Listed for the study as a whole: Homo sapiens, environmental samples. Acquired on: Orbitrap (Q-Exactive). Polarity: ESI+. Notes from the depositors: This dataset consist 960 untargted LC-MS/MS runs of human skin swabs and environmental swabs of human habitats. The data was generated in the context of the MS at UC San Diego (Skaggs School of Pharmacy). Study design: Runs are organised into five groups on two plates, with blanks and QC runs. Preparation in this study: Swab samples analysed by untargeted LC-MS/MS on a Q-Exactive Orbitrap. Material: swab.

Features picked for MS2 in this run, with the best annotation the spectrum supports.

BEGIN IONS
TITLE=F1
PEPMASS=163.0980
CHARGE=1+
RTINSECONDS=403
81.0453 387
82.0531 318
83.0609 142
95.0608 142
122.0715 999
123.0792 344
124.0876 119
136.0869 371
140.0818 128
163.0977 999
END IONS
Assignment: Composition C8H11N4+; not identified further. (p = 1.00).
Assigned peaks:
- 163.0977: precursor
- 136.0869: C7H10N3+ loss of HCN
- 124.0876: C6H10N3+ loss of C2HN
- 123.0792: C6H9N3+•
- 122.0715: C6H8N3+ loss of C2H3N
- 95.0608: C5H7N2+ loss of C3H4N2
- 83.0609: C4H7N2+ loss of C4H4N2
- 81.0453: C4H5N2+ loss of C4H6N2

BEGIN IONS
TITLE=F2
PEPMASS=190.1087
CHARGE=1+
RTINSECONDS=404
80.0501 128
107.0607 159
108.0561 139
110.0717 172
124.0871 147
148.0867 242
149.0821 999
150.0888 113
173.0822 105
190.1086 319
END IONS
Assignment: Composition C9H12N5+; not identified further. (p = 0.97).
Assigned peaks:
- 190.1086: precursor
- 173.0822: C9H9N4+ loss of NH3
- 149.0821: C7H9N4+ loss of C2H3N
- 148.0867: C8H10N3+ loss of CH2N2
- 124.0871: C6H10N3+ loss of C3H2N2
- 110.0717: C5H8N3+ loss of C4H4N2
- 108.0561: C5H6N3+ loss of C4H6N2
- 107.0607: C6H7N2+ loss of C3H5N3
- 80.0501: C5H6N+ loss of C4H6N4

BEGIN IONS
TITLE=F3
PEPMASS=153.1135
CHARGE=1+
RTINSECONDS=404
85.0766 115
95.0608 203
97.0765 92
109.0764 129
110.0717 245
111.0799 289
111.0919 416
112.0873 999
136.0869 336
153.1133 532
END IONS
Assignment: Composition C7H13N4+; not identified further. (p = 1.00).
Assigned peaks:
- 153.1133: precursor
- 136.0869: C7H10N3+ loss of NH3
- 112.0873: C5H10N3+ loss of C2H3N
- 111.0919: C6H11N2+ loss of CH2N2
- 110.0717: C5H8N3+ loss of C2H5N
- 109.0764: C6H9N2+ loss of CH4N2
- 97.0765: C5H9N2+ loss of C2H4N2
- 95.0608: C5H7N2+ loss of C2H6N2
- 85.0766: C4H9N2+ loss of C3H4N2

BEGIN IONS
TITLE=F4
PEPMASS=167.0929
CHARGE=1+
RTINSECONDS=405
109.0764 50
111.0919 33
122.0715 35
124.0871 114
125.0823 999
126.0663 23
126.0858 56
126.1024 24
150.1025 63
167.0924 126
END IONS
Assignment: C7H11N4O+; most likely C7H10N4O as [M+H]+. No structure assigned. (p = 0.95).
Candidates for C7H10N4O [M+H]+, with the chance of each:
- CC(=O)Nc1nc(C)nc(C)n1 (in silico), p=6%
- CC(=O)Nc1nnc(C)c(C)n1 (in silico), p=5%
- N-[6-(methylamino)pyrimidin-4-yl]acetamide, CNc1cc(NC(C)=O)ncn1, p=4%
- none of these, p=85%
Assigned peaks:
- 167.0924: precursor
- 125.0823: C5H9N4+ loss of C2H2O
- 124.0871: C6H10N3+ loss of HNCO
- 109.0764: C6H9N2+ loss of CH2N2O

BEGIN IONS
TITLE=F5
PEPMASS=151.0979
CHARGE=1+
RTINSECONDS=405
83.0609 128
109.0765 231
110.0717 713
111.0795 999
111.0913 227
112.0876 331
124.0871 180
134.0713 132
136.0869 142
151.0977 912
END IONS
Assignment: Composition C7H11N4+; not identified further. May be an in-source fragment. (p = 0.99).
Assigned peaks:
- 151.0977: precursor
- 134.0713: C7H8N3+ loss of NH3
- 124.0871: C6H10N3+ loss of HCN
- 112.0876: C5H10N3+ loss of C2HN
- 111.0913: C6H11N2+ loss of CN2
- 110.0717: C5H8N3+ loss of C2H3N
- 109.0765: C6H9N2+ loss of CH2N2
- 83.0609: C4H7N2+ loss of C3H4N2

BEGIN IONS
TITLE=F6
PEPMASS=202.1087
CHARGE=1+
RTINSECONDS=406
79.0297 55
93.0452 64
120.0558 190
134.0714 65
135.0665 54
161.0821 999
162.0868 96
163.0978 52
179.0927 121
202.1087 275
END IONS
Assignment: Composition C10H12N5+; not identified further. (p = 0.99).
Assigned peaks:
- 202.1087: precursor
- 163.0978: C8H11N4+ loss of C2HN
- 161.0821: C8H9N4+ loss of C2H3N
- 135.0665: C6H7N4+ loss of C4H5N
- 134.0714: C7H8N3+ loss of C3H4N2
- 120.0558: C6H6N3+ loss of C4H6N2
- 93.0452: C5H5N2+ loss of C5H7N3
- 79.0297: C4H3N2+ loss of C6H9N3

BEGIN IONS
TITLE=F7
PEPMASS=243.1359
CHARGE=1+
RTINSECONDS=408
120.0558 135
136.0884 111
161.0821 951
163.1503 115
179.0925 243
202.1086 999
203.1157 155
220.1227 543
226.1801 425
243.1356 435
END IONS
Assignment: Composition C12H15N6+; not identified further. Another ion of the same compound would help confirm this. (p = 0.96).
Assigned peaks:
- 243.1356: precursor
- 202.1086: C10H12N5+ loss of C2H3N
- 161.0821: C8H9N4+ loss of C4H6N2
- 120.0558: C6H6N3+ loss of C6H9N3

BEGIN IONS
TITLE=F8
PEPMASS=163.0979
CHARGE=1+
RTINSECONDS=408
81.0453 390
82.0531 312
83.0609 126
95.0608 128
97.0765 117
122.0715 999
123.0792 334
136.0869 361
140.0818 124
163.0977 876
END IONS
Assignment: Composition C8H11N4+; not identified further. (p = 1.00).
Assigned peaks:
- 163.0977: precursor
- 136.0869: C7H10N3+ loss of HCN
- 123.0792: C6H9N3+•
- 122.0715: C6H8N3+ loss of C2H3N
- 97.0765: C5H9N2+ loss of C3H2N2
- 95.0608: C5H7N2+ loss of C3H4N2
- 83.0609: C4H7N2+ loss of C4H4N2
- 81.0453: C4H5N2+ loss of C4H6N2

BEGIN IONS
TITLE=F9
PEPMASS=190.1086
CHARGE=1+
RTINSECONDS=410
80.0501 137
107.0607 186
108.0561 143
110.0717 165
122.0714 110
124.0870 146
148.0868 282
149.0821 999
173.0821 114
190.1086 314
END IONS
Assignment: Composition C9H12N5+; not identified further. (p = 0.97).
Assigned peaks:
- 190.1086: precursor
- 173.0821: C9H9N4+ loss of NH3
- 149.0821: C7H9N4+ loss of C2H3N
- 148.0868: C8H10N3+ loss of CH2N2
- 124.0870: C6H10N3+ loss of C3H2N2
- 122.0714: C6H8N3+ loss of C3H4N2
- 110.0717: C5H8N3+ loss of C4H4N2
- 108.0561: C5H6N3+ loss of C4H6N2
- 107.0607: C6H7N2+ loss of C3H5N3
- 80.0501: C5H6N+ loss of C4H6N4

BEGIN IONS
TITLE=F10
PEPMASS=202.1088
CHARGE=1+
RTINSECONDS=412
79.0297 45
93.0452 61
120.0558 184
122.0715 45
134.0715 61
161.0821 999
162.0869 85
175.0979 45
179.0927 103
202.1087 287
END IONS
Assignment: Composition C10H12N5+; not identified further. (p = 0.99).
Assigned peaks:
- 202.1087: precursor
- 175.0979: C9H11N4+ loss of HCN
- 161.0821: C8H9N4+ loss of C2H3N
- 134.0715: C7H8N3+ loss of C3H4N2
- 122.0715: C6H8N3+ loss of C4H4N2
- 120.0558: C6H6N3+ loss of C4H6N2
- 93.0452: C5H5N2+ loss of C5H7N3
- 79.0297: C4H3N2+ loss of C6H9N3

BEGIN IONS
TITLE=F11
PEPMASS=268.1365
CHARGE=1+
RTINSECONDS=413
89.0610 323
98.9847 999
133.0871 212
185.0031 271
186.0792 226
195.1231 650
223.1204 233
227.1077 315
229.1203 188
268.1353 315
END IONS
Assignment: Unknown.

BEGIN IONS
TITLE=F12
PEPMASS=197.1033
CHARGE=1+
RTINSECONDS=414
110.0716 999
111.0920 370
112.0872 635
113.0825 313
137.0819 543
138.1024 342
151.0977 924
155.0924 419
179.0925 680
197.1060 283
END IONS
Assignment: C8H13N4O2+; most likely C8H12N4O2 as [M+H]+. No structure assigned. (p = 0.84).
Candidates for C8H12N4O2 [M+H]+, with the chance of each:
- 2-acetamido-3-(1H-imidazol-5-yl)propanamide, CC(=O)NC(Cc1cnc[nH]1)C(N)=O, p=9%
- N-acetyl-2-amino-3-(1H-imidazol-5-yl)propanamide, CC(=O)NC(=O)C(N)Cc1cnc[nH]1, p=6%
- CC(=N)NC(Cc1cnc[nH]1)C(=O)O (in silico), p=3%
- none of these, p=82%
Assigned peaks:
- 197.1060: precursor
- 179.0925: C8H11N4O+ loss of H2O
- 155.0924: C6H11N4O+ loss of C2H2O
- 151.0977: C7H11N4+ loss of CH2O2
- 138.1024: C7H12N3+ loss of CHNO2
- 137.0819: C6H9N4+ loss of C2H4O2
- 113.0825: C4H9N4+ loss of C4H4O2
- 112.0872: C5H10N3+ loss of C3H3NO2
- 111.0920: C6H11N2+ loss of C2H2N2O2
- 110.0716: C5H8N3+ loss of C3H5NO2

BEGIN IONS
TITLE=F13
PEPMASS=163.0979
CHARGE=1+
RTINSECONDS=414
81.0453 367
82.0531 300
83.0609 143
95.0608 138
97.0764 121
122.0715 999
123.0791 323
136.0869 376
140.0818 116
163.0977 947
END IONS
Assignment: Composition C8H11N4+; not identified further. (p = 1.00).
Assigned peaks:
- 163.0977: precursor
- 136.0869: C7H10N3+ loss of HCN
- 123.0791: C6H9N3+•
- 122.0715: C6H8N3+ loss of C2H3N
- 97.0764: C5H9N2+ loss of C3H2N2
- 95.0608: C5H7N2+ loss of C3H4N2
- 83.0609: C4H7N2+ loss of C4H4N2
- 81.0453: C4H5N2+ loss of C4H6N2

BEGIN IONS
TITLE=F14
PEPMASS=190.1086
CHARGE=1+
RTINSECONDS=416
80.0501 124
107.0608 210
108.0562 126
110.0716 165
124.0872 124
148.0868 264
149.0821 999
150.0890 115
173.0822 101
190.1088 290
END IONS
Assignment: Composition C9H12N5+; not identified further. (p = 0.97).
Assigned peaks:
- 190.1088: precursor
- 173.0822: C9H9N4+ loss of NH3
- 149.0821: C7H9N4+ loss of C2H3N
- 148.0868: C8H10N3+ loss of CH2N2
- 124.0872: C6H10N3+ loss of C3H2N2
- 110.0716: C5H8N3+ loss of C4H4N2
- 108.0562: C5H6N3+ loss of C4H6N2
- 107.0608: C6H7N2+ loss of C3H5N3
- 80.0501: C5H6N+ loss of C4H6N4

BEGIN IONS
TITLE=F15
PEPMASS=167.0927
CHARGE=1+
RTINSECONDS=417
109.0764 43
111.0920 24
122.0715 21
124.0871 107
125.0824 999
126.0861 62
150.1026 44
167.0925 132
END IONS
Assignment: Composition C7H11N4O+; not identified further. Class: Organonitrogen compounds. (p = 0.98).
Assigned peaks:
- 167.0925: precursor
- 125.0824: C5H9N4+ loss of C2H2O
- 124.0871: C6H10N3+ loss of HNCO
- 109.0764: C6H9N2+ loss of CH2N2O

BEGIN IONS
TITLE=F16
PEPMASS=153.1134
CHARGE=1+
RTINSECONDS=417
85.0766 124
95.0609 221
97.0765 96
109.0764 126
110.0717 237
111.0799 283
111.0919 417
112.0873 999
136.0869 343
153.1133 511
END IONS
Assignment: Composition C7H13N4+; not identified further. (p = 1.00).
Assigned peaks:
- 153.1133: precursor
- 136.0869: C7H10N3+ loss of NH3
- 112.0873: C5H10N3+ loss of C2H3N
- 111.0919: C6H11N2+ loss of CH2N2
- 110.0717: C5H8N3+ loss of C2H5N
- 109.0764: C6H9N2+ loss of CH4N2
- 97.0765: C5H9N2+ loss of C2H4N2
- 95.0609: C5H7N2+ loss of C2H6N2
- 85.0766: C4H9N2+ loss of C3H4N2

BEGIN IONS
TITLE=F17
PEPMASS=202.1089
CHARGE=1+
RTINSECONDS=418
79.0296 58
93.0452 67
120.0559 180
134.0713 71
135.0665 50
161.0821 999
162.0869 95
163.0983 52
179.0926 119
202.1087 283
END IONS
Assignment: Composition C10H12N5+; not identified further. (p = 0.99).
Assigned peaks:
- 202.1087: precursor
- 163.0983: C8H11N4+ loss of C2HN
- 161.0821: C8H9N4+ loss of C2H3N
- 135.0665: C6H7N4+ loss of C4H5N
- 134.0713: C7H8N3+ loss of C3H4N2
- 120.0559: C6H6N3+ loss of C4H6N2
- 93.0452: C5H5N2+ loss of C5H7N3
- 79.0296: C4H3N2+ loss of C6H9N3

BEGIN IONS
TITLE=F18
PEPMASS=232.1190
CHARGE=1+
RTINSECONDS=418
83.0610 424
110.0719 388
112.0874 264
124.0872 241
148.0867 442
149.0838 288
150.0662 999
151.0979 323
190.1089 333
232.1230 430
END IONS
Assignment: Composition C11H14N5O+; not identified further. Another ion of the same compound would help confirm this. (p = 0.90).
Assigned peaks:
- 190.1089: C9H12N5+ loss of C2H2O
- 151.0979: C7H11N4+ loss of C4H3NO
- 150.0662: C7H8N3O+ loss of C4H6N2
- 149.0838: C9H11NO+•
- 148.0867: C8H10N3+ loss of C3H4N2O
- 124.0872: C6H10N3+ loss of C5H4N2O
- 112.0874: C5H10N3+ loss of C6H4N2O
- 110.0719: C5H8N3+ loss of C6H6N2O
- 83.0610: C4H7N2+ loss of C7H7N3O

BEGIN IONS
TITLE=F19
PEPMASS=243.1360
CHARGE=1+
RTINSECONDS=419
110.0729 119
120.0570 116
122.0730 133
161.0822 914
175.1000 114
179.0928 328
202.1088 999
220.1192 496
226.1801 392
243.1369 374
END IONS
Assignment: Composition C12H15N6+; not identified further. Another ion of the same compound would help confirm this. (p = 0.96).
Assigned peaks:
- 243.1369: precursor
- 202.1088: C10H12N5+ loss of C2H3N
- 161.0822: C8H9N4+ loss of C4H6N2

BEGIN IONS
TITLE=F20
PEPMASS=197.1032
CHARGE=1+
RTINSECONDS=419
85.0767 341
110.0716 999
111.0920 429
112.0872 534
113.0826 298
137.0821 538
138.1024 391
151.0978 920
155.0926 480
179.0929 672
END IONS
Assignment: C8H13N4O2+; most likely C8H12N4O2 as [M+H]+. No structure assigned. (p = 0.84).
Candidates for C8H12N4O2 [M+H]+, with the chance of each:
- 2-acetamido-3-(1H-imidazol-5-yl)propanamide, CC(=O)NC(Cc1cnc[nH]1)C(N)=O, p=9%
- N-acetyl-2-amino-3-(1H-imidazol-5-yl)propanamide, CC(=O)NC(=O)C(N)Cc1cnc[nH]1, p=6%
- CC(=N)NC(Cc1cnc[nH]1)C(=O)O (in silico), p=3%
- none of these, p=82%
Assigned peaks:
- 179.0929: C8H11N4O+ loss of H2O
- 155.0926: C6H11N4O+ loss of C2H2O
- 151.0978: C7H11N4+ loss of CH2O2
- 138.1024: C7H12N3+ loss of CHNO2
- 137.0821: C6H9N4+ loss of C2H4O2
- 113.0826: C4H9N4+ loss of C4H4O2
- 112.0872: C5H10N3+ loss of C3H3NO2
- 111.0920: C6H11N2+ loss of C2H2N2O2
- 110.0716: C5H8N3+ loss of C3H5NO2
- 85.0767: C4H9N2+ loss of C4H4N2O2
